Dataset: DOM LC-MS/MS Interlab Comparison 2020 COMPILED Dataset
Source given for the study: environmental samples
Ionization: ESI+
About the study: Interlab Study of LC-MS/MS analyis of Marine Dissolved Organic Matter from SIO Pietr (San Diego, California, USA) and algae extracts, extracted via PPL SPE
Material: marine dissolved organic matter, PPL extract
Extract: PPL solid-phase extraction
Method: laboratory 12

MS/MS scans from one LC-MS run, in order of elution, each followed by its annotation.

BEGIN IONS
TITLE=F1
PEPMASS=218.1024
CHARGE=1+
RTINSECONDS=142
60.0455 116 C2H6NO+
83.0501 122 C5H7O+
84.0453 546 C4H6NO+
85.0657 128 C5H9O+
96.0451 151 C5H6NO+
98.0609 236 C5H8NO+
111.0448 241 C6H7O2+
114.0557 163 C5H8NO2+
126.0555 930 C6H8NO2+
127.0760 188 C7H11O2+
138.0554 999 C7H8NO2+
140.0710 202 C7H10NO2+
141.0551 129 C7H9O3+
144.0660 118 C6H10NO3+
158.0817 216 C7H12NO3+
168.0661 217 C8H10NO3+
182.0818 205 C9H12NO3+
200.0927 114 C9H14NO4+
END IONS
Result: The ion is C9H16NO5+. May be an in-source fragment.

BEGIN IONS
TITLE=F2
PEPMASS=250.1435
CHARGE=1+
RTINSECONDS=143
72.0818 82 C4H10N+
84.0453 73 C4H6NO+
98.0609 46 C5H8NO+
114.0556 51 C5H8NO2+
124.0762 79 C7H10NO+
126.0555 138 C6H8NO2+
138.0554 58 C7H8NO2+
140.0709 53 C7H10NO2+
146.0605 71 C9H8NO+
158.0818 47 C7H12NO3+
182.0816 82 C9H12NO3+
200.0921 75
218.1026 58
232.0976 62
232.1344 77 C14H18NO2+
233.0934 97
233.1291 49
250.1447 999 C14H20NO3+ precursor
END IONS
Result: The ion is C14H20NO3+.

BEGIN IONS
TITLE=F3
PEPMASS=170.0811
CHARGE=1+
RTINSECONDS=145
60.0455 56 C2H6NO+
82.0661 144 C5H8N+
83.0501 402 C5H7O+
84.0454 225 C4H6NO+
86.0610 106 C4H8NO+
97.0084 154
98.0609 86 C5H8NO+
110.0608 215 C6H8NO+
111.0448 781 C6H7O2+
120.0244 68
128.0712 999 C6H10NO2+
128.9513 102
129.0746 65
130.0085 59
146.9618 167
148.0189 176
152.0710 71 C8H10NO2+
170.0817 103 C8H12NO3+ precursor
END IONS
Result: The ion is C8H12NO3+. May be an in-source fragment.

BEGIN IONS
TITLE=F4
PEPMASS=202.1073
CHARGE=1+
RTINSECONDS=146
60.0455 175 C2H6NO+
75.0451 824 C3H7O2+
83.0501 305 C5H7O+
84.0454 999 C4H6NO+
86.0974 446 C5H12N+
97.0656 247 C6H9O+
98.0610 216 C5H8NO+
99.0449 656 C5H7O2+
110.0608 180 C6H8NO+
111.0448 343 C6H7O2+
113.0604 206 C6H9O2+
124.0763 145 C7H10NO+
125.0603 172 C7H9O2+
126.0555 133 C6H8NO2+
128.0711 229 C6H10NO2+
142.0868 280 C7H12NO2+
143.0707 179 C7H11O3+
202.1077 486 C9H16NO4+ precursor
END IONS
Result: The ion is C9H16NO4+.

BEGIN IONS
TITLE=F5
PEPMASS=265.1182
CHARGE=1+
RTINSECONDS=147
84.0454 62 C4H6NO+
86.0974 48 C5H12N+
126.0556 89 C6H8NO2+
144.0662 51 C6H10NO3+
173.1085 32 C11H13N2+
179.0819 61 C9H11N2O2+
191.1191 50 C11H15N2O+
203.1188 39 C12H15N2O+
205.0984 43 C11H13N2O2+
219.1139 122 C12H15N2O2+
220.0950 33
221.1288 33 C12H17N2O2+
229.0983 52 C13H13N2O2+
247.1085 235 C13H15N2O3+
247.1449 46
248.0917 139
248.1301 36
265.1202 999 C13H17N2O4+ precursor
END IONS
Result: The ion is C13H17N2O4+.

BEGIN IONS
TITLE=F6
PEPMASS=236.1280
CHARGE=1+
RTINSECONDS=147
84.0454 42 C4H6NO+
86.0974 38 C5H12N+
111.0451 32 C6H7O2+
120.0814 218 C8H10N+
126.0555 65 C6H8NO2+
138.0554 57 C7H8NO2+
146.0604 53 C9H8NO+
164.0712 55 C9H10NO2+
176.1070 29 C11H14NO+
190.0861 35
191.1190 37
192.1023 31 C11H14NO2+
217.0986 37
218.0815 32
218.1182 84 C13H16NO2+
219.0799 28
219.1137 109
236.1290 999 C13H18NO3+ precursor
END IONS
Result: The ion is C13H18NO3+.

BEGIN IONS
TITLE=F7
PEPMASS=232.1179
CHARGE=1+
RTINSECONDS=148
72.0818 143 C4H10N+
83.0501 136 C5H7O+
84.0453 409 C4H6NO+
85.0293 259 C4H5O2+
86.0974 999 C5H12N+
87.0451 58 C4H7O2+
87.1006 74
98.0609 103 C5H8NO+
99.0450 109 C5H7O2+
102.0556 74 C4H8NO2+
111.0447 180 C6H7O2+
126.0555 456 C6H8NO2+
128.0711 129 C6H10NO2+
138.0554 155 C7H8NO2+
140.0710 105 C7H10NO2+
154.0502 112 C7H8NO3+
196.0610 65
214.1080 60 C10H16NO4+
END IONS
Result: The ion is C10H18NO5+.

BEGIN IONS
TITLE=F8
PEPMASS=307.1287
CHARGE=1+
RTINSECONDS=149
70.0662 35 C4H8N+
83.0501 37 C5H7O+
84.0454 39 C4H6NO+
84.0817 32 C5H10N+
85.0293 39 C4H5O2+
87.0450 36 C4H7O2+
110.0607 32 C6H8NO+
111.0448 32 C6H7O2+
126.0557 38 C6H8NO2+
130.0869 31 C6H12NO2+
138.0553 49 C7H8NO2+
245.1293 57 C14H17N2O2+
261.1246 68 C14H17N2O3+
263.1402 38 C14H19N2O3+
271.1093 37 C15H15N2O3+
289.1188 331 C15H17N2O4+
290.1074 38
307.1306 999 C15H19N2O5+ precursor
END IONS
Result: The ion is C15H19N2O5+.

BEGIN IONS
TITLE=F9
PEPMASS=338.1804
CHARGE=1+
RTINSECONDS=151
74.0612 306 C3H8NO+
84.0454 240 C4H6NO+
85.0295 206 C4H5O2+
87.0450 326 C4H7O2+
98.0608 312 C5H8NO+
110.0607 195 C6H8NO+
116.0713 235 C5H10NO2+
128.0712 200 C6H10NO2+
130.0869 771 C6H12NO2+
146.0816 999 C6H12NO3+
160.0977 393 C7H14NO3+
275.1042 193
293.1151 243
306.1554 890 C13H24NO7+
319.1308 222
320.1205 217
321.1095 555
321.1466 391
END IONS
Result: C14H28NO8+; most likely C14H27NO8 as [M+H]+. No structure assigned. Likely class: Organooxygen compounds.

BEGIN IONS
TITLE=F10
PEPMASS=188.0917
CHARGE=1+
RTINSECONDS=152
60.0455 249 C2H6NO+
69.0346 110 C4H5O+
82.0661 140 C5H8N+
83.0501 500 C5H7O+
84.0453 777 C4H6NO+
85.0294 91 C4H5O2+
86.0610 153 C4H8NO+
97.0293 92 C5H5O2+
98.0608 105 C5H8NO+
110.0608 217 C6H8NO+
111.0448 743 C6H7O2+
114.0556 124 C5H8NO2+
126.0555 461 C6H8NO2+
128.0711 999 C6H10NO2+
129.0551 105 C6H9O3+
152.0710 100 C8H10NO2+
170.0816 436 C8H12NO3+
188.0923 164 C8H14NO4+ precursor
END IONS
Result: The ion is C8H14NO4+. Likely class: Organooxygen compounds.

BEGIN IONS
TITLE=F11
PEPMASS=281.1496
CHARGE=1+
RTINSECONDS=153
72.0818 205 C4H10N+
84.0816 31 C5H10N+
86.0972 30 C5H12N+
136.0761 262 C8H10NO+
178.0864 38 C10H12NO2+
182.0813 36 C9H12NO3+
218.1171 30
219.1142 42 C12H15N2O2+
220.0973 30 C12H14NO3+
235.1094 40 C12H15N2O3+
236.0917 29
236.1285 85 C13H18NO3+
237.1237 33 C12H17N2O3+
245.1291 128 C14H17N2O2+
263.1039 100
263.1401 200 C14H19N2O3+
264.1216 65
281.1520 999 C14H21N2O4+ precursor
END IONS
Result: The ion is C14H21N2O4+. Likely class: Carboxylic acids and derivatives.

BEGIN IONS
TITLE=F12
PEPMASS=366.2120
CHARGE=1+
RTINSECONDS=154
74.0610 221 C3H8NO+
83.0500 180 C5H7O+
84.0454 163 C4H6NO+
85.0293 173 C4H5O2+
88.0767 184 C4H10NO+
98.0610 165 C5H8NO+
99.0448 171 C5H7O2+
100.0764 311 C5H10NO+
110.0609 169 C6H8NO+
111.0447 209 C6H7O2+
112.0764 230 C6H10NO+
126.0555 239 C6H8NO2+
138.0554 170 C7H8NO2+
170.0817 189 C8H12NO3+
174.1130 999 C8H16NO3+
348.1131 171
349.1030 297
349.1408 234
END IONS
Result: C16H32NO8+; most likely C16H31NO8 as [M+H]+. No structure assigned. Likely class: Organooxygen compounds.

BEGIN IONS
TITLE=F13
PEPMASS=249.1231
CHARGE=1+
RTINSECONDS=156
98.0609 19 C5H8NO+
111.0448 23 C6H7O2+
124.0765 20 C7H10NO+
126.0554 28 C6H8NO2+
144.0810 34 C10H10N+
158.0815 27 C7H12NO3+
158.0967 52 C11H12N+
160.0760 20 C10H10NO+
172.0997 41 C11H12N2+•
187.1235 201 C12H15N2+
202.0868 54 C12H12NO2+
204.1018 28
213.1032 34 C13H13N2O+
230.1187 18
231.1137 145 C13H15N2O2+
232.0965 48
232.1346 34
249.1240 999 C13H17N2O3+ precursor
END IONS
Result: The ion is C13H17N2O3+.

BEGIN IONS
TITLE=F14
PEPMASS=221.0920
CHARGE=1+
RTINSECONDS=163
94.0659 22
119.0169 67
120.0581 43
128.0713 26
130.0656 152 C9H8N+
132.0449 94 C8H6NO+
157.0766 87 C10H9N2+
158.0606 332 C10H8NO+
159.0642 26
175.0872 999 C10H11N2O+
176.0713 32
176.0905 73
176.1076 31
203.0822 132 C11H11N2O2+
203.1187 74
204.0666 57 C11H10NO3+
204.1013 35
221.0935 395 C11H13N2O3+ precursor
END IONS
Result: The ion is C11H13N2O3+.

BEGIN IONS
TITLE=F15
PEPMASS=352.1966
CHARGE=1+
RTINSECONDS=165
70.0661 86 C4H8N+
74.0611 88 C3H8NO+
84.0454 109 C4H6NO+
85.0294 125 C4H5O2+
87.0450 100 C4H7O2+
88.0766 205 C4H10NO+
98.0608 92 C5H8NO+
100.0765 80 C5H10NO+
142.0869 92 C7H12NO2+
160.0973 999 C7H14NO3+
174.1131 411 C8H16NO3+
289.1183 84
307.1292 98
317.1133 73
320.1714 212 C14H26NO7+
334.1363 96
335.1242 242
335.1622 73
END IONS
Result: C15H30NO8+; most likely C15H29NO8 as [M+H]+. No structure assigned. Likely class: Organooxygen compounds.

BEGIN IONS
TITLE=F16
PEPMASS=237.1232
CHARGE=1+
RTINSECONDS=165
86.0974 56 C5H12N+
111.0686 85
115.0759 64 C6H11O2+
120.0813 58 C8H10N+
146.0605 98 C9H8NO+
164.0707 136 C9H10NO2+
176.1073 134 C11H14NO+
178.0864 66 C10H12NO2+
191.1189 65 C11H15N2O+
192.1022 102 C11H14NO2+
194.1179 82 C11H16NO2+
206.0813 53 C11H12NO3+
218.1182 81
219.0786 88
219.1137 215 C12H15N2O2+
220.0973 291 C12H14NO3+
220.1298 50
237.1236 999 C12H17N2O3+ precursor
END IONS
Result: The ion is C12H17N2O3+.

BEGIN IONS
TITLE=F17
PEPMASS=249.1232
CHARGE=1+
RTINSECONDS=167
111.0448 14 C6H7O2+
127.0397 17 C6H7O3+
129.0553 14 C6H9O3+
139.0394 14 C7H7O3+
176.1071 28 C11H14NO+
189.1036 17 C11H13N2O+
190.0862 14
203.1189 27 C12H15N2O+
204.1022 30 C12H14NO2+
205.1342 18 C12H17N2O+
206.1189 20 C12H16NO2+
216.0877 28
231.0788 27
231.1149 69 C13H15N2O2+
231.1514 77
232.0971 83 C13H14NO3+
232.1330 32
249.1260 999 C13H17N2O3+ precursor
END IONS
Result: The ion is C13H17N2O3+.

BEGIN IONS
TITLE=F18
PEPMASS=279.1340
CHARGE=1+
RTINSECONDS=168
57.0710 40 C4H9+
70.0662 41 C4H8N+
86.0974 38 C5H12N+
120.0814 41 C8H10N+
149.0238 176 C8H5O3+
149.0351 64 C7H5N2O2+
216.1027 71 C13H14NO2+
217.1346 47 C13H17N2O+
233.1299 62 C13H17N2O2+
234.1119 58
243.1139 43 C14H15N2O2+
247.1084 41 C13H15N2O3+
260.1303 34
261.0885 38
261.1243 199 C14H17N2O3+
262.1085 136 C14H16NO4+
262.1454 59
279.1359 999 C14H19N2O4+ precursor
END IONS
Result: Ion formula probably C14H19N2O4+.

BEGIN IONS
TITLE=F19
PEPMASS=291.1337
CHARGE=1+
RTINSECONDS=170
84.0453 65 C4H6NO+
86.0973 65 C5H12N+
98.0608 59 C5H8NO+
114.0921 63 C6H12NO+
126.0555 122 C6H8NO2+
138.0554 383 C7H8NO2+
144.0661 91 C6H10NO3+
168.0659 75 C8H10NO3+
173.1293 67
201.1237 54
205.0976 74 C11H13N2O2+
245.1302 57 C14H17N2O2+
255.0780 71
273.0876 164
273.1237 158 C15H17N2O3+
274.1096 55 C15H16NO4+
274.1451 104
291.1356 999 C15H19N2O4+ precursor
END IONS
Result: The ion is C15H19N2O4+.

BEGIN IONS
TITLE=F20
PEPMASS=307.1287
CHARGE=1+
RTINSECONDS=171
84.0453 50 C4H6NO+
84.0816 63 C5H10N+
85.0294 49 C4H5O2+
96.0816 68 C6H10N+
124.0761 47 C7H10NO+
126.0556 55 C6H8NO2+
138.0555 81 C7H8NO2+
218.1183 40 C13H16NO2+
219.1143 51 C12H15N2O2+
245.1297 70 C14H17N2O2+
258.1132 51
261.1239 67 C14H17N2O3+
263.1403 50 C14H19N2O3+
289.0828 39
289.1193 235 C15H17N2O4+
289.1555 60
290.1050 52
307.1305 999 C15H19N2O5+ precursor
END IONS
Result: The ion is C15H19N2O5+.

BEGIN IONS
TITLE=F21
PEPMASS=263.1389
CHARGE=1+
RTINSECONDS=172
84.0453 61 C4H6NO+
86.0973 50 C5H12N+
95.0863 36 C7H11+
111.0448 38 C6H7O2+
126.0554 63 C6H8NO2+
129.0107 33
169.0500 38
204.1025 33 C12H14NO2+
217.1349 40 C13H17N2O+
218.1174 92
219.1142 30 C12H15N2O2+
219.1500 41 C13H19N2O+
220.1341 30 C13H18NO2+
231.1136 31 C13H15N2O2+
245.0927 87
245.1292 135 C14H17N2O2+
246.1127 183 C14H16NO3+
263.1411 999 C14H19N2O3+ precursor
END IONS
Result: The ion is C14H19N2O3+.

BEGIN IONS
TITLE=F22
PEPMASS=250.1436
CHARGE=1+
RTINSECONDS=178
88.0402 82 C3H6NO2+
146.0604 209 C9H8NO+
162.0914 31 C10H12NO+
176.1073 46 C11H14NO+
190.0865 36 C11H12NO2+
203.1189 36
204.1023 53 C12H14NO2+
204.1388 33 C13H18NO+
205.0993 34
205.1347 39
206.1184 37 C12H16NO2+
231.1137 128
231.1488 33
232.0970 107
232.1340 68 C14H18NO2+
233.0928 86
233.1292 95
250.1443 999 C14H20NO3+ precursor
END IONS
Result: The ion is C14H20NO3+.

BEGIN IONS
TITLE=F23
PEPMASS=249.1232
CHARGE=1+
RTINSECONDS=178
69.0709 23 C5H9+
97.0657 23 C6H9O+
115.0760 21 C6H11O2+
176.1074 23 C11H14NO+
180.1024 18 C10H14NO2+
186.1129 32
189.1040 17 C11H13N2O+
190.0862 17 C11H12NO2+
203.1195 35 C12H15N2O+
204.1017 31
205.1340 24 C12H17N2O+
206.1192 18 C12H16NO2+
231.0793 31
231.1137 143 C13H15N2O2+
231.1493 58
232.0972 56 C13H14NO3+
232.1339 25
249.1241 999 C13H17N2O3+ precursor
END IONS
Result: The ion is C13H17N2O3+. May be an in-source fragment.

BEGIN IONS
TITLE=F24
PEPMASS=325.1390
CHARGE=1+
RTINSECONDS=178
70.0662 57 C4H8N+
124.0763 59 C7H10NO+
136.0762 91 C8H10NO+
220.0975 52 C12H14NO3+
247.1084 59 C13H15N2O3+
261.1232 60
262.1084 78 C14H16NO4+
265.1198 61 C13H17N2O4+
275.1038 78 C14H15N2O4+
279.1348 117 C14H19N2O4+
280.1192 64 C14H18NO5+
289.1189 107 C15H17N2O4+
290.1037 51 C15H16NO5+
293.1142 62 C14H17N2O5+
307.0926 83
307.1297 434 C15H19N2O5+
308.1149 123 C15H18NO6+
325.1409 999 C15H21N2O6+ precursor
END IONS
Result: The ion is C15H21N2O6+.

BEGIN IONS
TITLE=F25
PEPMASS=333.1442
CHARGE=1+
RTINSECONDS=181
70.0661 34 C4H8N+
72.0818 48 C4H10N+
83.0502 49 C5H7O+
86.0974 114 C5H12N+
98.0609 115 C5H8NO+
99.0447 36 C5H7O2+
102.0557 35 C4H8NO2+
110.0607 41 C6H8NO+
111.0447 52 C6H7O2+
255.1134 77 C15H15N2O2+
257.1293 39 C15H17N2O2+
273.1236 76 C15H17N2O3+
287.1388 70
301.1187 202 C16H17N2O4+
315.1343 331 C17H19N2O4+
315.1704 41
316.1279 45
333.1458 999 C17H21N2O5+ precursor
END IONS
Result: The ion is C17H21N2O5+.

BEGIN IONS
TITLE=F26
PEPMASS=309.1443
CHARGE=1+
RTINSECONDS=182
84.0818 76 C5H10N+
109.0656 46 C7H9O+
120.0814 47 C8H10N+
123.0810 84
124.0764 46 C7H10NO+
246.1120 58
247.1447 51 C14H19N2O2+
263.1035 47 C13H15N2O4+
263.1400 54 C14H19N2O3+
264.1216 60
265.1202 49 C13H17N2O4+
273.1238 68 C15H17N2O3+
274.1093 48 C15H16NO4+
291.0985 132
291.1350 299 C15H19N2O4+
292.0834 55
292.1214 100
309.1464 999 C15H21N2O5+ precursor
END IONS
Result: The ion is C15H21N2O5+.

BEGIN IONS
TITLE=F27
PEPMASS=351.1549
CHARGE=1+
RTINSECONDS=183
70.0662 64 C4H8N+
72.0818 57 C4H10N+
84.0453 63 C4H6NO+
110.0607 58 C6H8NO+
111.0448 57 C6H7O2+
136.0761 63 C8H10NO+
138.0554 56 C7H8NO2+
160.0974 126 C7H14NO3+
289.1187 54 C15H17N2O4+
305.1130 82
307.1299 54 C15H19N2O5+
315.1341 56
319.1304 56 C16H19N2O5+
333.1083 201
333.1459 204 C17H21N2O5+
334.0927 58
334.1352 118
351.1573 999 C17H23N2O6+ precursor
END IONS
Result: The ion is C17H23N2O6+.

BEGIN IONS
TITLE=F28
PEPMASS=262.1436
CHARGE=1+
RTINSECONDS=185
72.0818 31 C4H10N+
83.0502 28 C5H7O+
84.0454 80 C4H6NO+
86.0974 191 C5H12N+
111.0448 27 C6H7O2+
128.0712 27 C6H10NO2+
132.1024 96 C6H14NO2+
202.1239 27 C13H16NO+
217.0997 32
217.1348 34
227.0825 33
231.1136 50
243.1135 83
244.1133 33
244.1387 34
245.0928 65
245.1292 126
262.1449 999 C15H20NO3+ precursor
END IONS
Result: The ion is C15H20NO3+.

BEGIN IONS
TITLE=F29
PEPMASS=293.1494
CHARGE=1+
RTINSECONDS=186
112.0764 38 C6H10NO+
120.0814 127 C8H10N+
124.0761 36 C7H10NO+
204.1022 35 C12H14NO2+
205.0988 43 C11H13N2O2+
206.0820 35 C11H12NO3+
206.1179 35 C12H16NO2+
231.1503 39 C14H19N2O+
247.1086 49 C13H15N2O3+
247.1452 41 C14H19N2O2+
249.1244 48 C13H17N2O3+
257.1292 45 C15H17N2O2+
261.1241 32 C14H17N2O3+
275.1040 125
275.1398 180 C15H19N2O3+
276.0885 39
276.1258 64
293.1516 999 C15H21N2O4+ precursor
END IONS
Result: The ion is C15H21N2O4+.
